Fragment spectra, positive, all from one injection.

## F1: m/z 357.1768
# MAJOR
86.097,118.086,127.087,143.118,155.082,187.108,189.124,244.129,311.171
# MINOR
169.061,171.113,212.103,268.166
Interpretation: Fragments: 187.108 C8H15N2O3+, 118.086 C5H12NO2+. Tentative composition C15H25N4O6+. Confidence 0.70. It comes off at 1.1 min.

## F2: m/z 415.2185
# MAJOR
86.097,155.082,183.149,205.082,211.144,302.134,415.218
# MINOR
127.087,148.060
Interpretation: Fragments: 302.134 C12H20N3O6+, 155.082 C7H11N2O2+. C18H31N4O7+; most likely C18H30N4O7 as [M+H]+. No structure assigned. Likely class: Polypeptides. Confidence 0.94. It comes off at 1.3 min.
Chance of each structure for C18H30N4O7 [M+H]+: 7% CCC(C)C(N)C(=O)N1CCCC1C(=O)NCC(=O)NC(CCC(=O)O)C(=O)O (in silico) | 6% CC(C)CC(N)C(=O)N1CCCC1C(=O)NCC(=O)NC(CCC(=O)O)C(=O)O (in silico) | 87% something else

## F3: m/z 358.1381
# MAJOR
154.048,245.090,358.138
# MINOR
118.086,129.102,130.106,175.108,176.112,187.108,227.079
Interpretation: C16H21N3NaO5+; most likely C16H21N3O5 as [M+Na]+. No structure assigned. Likely class: Carboxylic acids and derivatives. Another ion of the same compound would help confirm this. Confidence 0.90. It comes off at 1.4 min.

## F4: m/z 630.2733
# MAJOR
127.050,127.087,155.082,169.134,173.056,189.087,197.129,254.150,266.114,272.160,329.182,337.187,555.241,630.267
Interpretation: Main product ions: 272.160 C12H22N3O4+, 197.129 C10H17N2O2+, 169.134 C9H17N2O+, 155.082 C7H11N2O2+. C25H40N7O12+; most likely C25H39N7O12 as [M+H]+. No structure assigned. Likely class: Polypeptides. Confidence 0.93. It comes off at 1.1 min.

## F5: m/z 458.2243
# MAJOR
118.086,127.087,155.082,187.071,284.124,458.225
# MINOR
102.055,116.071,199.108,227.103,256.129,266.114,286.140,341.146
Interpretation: Fragments: 341.146 C14H21N4O6+, 284.124 C12H18N3O5+, 187.071 C7H11N2O4+, 155.082 C7H11N2O2+, 127.087 C6H11N2O+, 118.086 C5H12NO2+. C19H32N5O8+; most likely C19H31N5O8 as [M+H]+. No structure assigned. Likely class: Polypeptides. Confidence 1.00. It comes off at 1.0 min.
Chance of each structure for C19H31N5O8 [M+H]+: 19% CC(C)C(NC(=O)CNC(=O)C(CCC(=O)O)NC(=O)C1CCCN1C(=O)CN)C(=O)O (in silico) | 81% something else

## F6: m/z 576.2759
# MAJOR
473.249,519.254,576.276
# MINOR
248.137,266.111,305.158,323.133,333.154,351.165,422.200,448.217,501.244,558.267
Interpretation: Fragment formulas: 519.254 C22H36N6NaO7+, 473.249 C21H34N6NaO5+. C24H39N7NaO8+; most likely C24H39N7O8 as [M+Na]+. No structure assigned. Likely class: Polypeptides. Confidence 0.98. It comes off at 1.2 min.

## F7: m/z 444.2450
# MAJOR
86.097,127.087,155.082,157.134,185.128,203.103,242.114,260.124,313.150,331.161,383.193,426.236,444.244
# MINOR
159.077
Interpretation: Main product ions: 260.124 C10H18N3O5+, 203.103 C8H15N2O4+, 155.082 C7H11N2O2+. C19H34N5O7+; most likely C19H33N5O7 as [M+H]+. No structure assigned. Likely class: Polypeptides. Confidence 0.99. It comes off at 1.1 min.

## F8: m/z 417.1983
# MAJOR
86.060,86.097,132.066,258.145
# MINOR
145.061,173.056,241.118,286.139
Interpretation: Peaks explained: 132.066 C5H10NO3+, 86.097 C5H12N+. C17H29N4O8+; most likely C17H28N4O8 as [M+H]+. No structure assigned. Likely class: Carboxylic acids and derivatives. Confidence 1.00. It comes off at 1.2 min.
Chance of each structure for C17H28N4O8 [M+H]+: 15% CCC(C)C(NC(=O)C(CC(=O)O)NC(=O)CN)C(=O)N1CC(O)CC1C(=O)O (in silico) | 4% CC(C)CC(NC(=O)C(CC(=O)O)NC(=O)CN)C(=O)N1CC(O)CC1C(=O)O (in silico) | 81% something else

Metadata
Organism or sample type: Pseudomonas sp. 1606
Mass spectrometer: Q Exactive
Study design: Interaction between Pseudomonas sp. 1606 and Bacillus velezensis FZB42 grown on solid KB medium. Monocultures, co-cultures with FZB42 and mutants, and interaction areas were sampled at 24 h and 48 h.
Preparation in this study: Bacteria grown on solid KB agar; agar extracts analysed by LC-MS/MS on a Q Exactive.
Time: 48 h
Title: Pseud Bac interaction
